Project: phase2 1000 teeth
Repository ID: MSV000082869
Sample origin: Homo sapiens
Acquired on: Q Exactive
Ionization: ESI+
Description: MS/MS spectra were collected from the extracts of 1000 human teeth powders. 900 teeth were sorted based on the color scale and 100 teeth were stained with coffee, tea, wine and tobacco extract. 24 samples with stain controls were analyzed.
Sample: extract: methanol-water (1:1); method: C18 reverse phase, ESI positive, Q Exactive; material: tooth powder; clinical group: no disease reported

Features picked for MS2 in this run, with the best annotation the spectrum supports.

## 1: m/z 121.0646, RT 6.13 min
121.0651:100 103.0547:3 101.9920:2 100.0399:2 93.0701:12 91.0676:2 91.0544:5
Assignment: The ion is C8H9O+. (p = 0.98)

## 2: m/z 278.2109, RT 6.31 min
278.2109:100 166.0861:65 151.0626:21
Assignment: [M+H]+ of C17H27NO2: 2-Ethylhexyl 4-(dimethylamino)benzoate, CCCCC(CC)COC(=O)c1ccc(N(C)C)cc1. (p = 0.93).
Chance of each structure for C17H27NO2 [M+H]+: 2-Ethylhexyl 4-(dimethylamino)benzoate, CCCCC(CC)COC(=O)c1ccc(N(C)C)cc1: 0.93; other: 0.07

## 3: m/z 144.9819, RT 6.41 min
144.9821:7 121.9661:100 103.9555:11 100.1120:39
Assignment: Unassigned.

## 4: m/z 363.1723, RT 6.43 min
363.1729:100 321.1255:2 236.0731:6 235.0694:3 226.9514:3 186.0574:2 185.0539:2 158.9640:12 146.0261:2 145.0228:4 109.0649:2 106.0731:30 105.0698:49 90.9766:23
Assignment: Unassigned.

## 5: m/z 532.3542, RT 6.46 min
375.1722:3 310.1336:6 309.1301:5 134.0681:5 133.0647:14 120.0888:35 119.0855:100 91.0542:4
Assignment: Unknown.

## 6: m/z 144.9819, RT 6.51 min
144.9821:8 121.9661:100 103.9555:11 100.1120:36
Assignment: No annotation.

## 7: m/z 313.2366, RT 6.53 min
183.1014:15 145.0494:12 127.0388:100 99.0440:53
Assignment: Likely formula C18H32O4 ([M+H]+, ion C18H33O4+). Likely class: Fatty Acyls. (p = 0.94)

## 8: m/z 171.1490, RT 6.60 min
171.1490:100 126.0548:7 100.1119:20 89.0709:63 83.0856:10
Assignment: Likely formula C9H18N2O ([M+H]+, ion C9H19N2O+). (p = 0.97).
Chance of each structure for C9H18N2O [M+H]+: 1-Cyclohexyl-3-ethylurea, CCNC(=O)NC1CCCCC1: 0.24; 2-amino-N-cyclohexylpropanamide, CC(N)C(=O)NC1CCCCC1: 0.07; other: 0.69
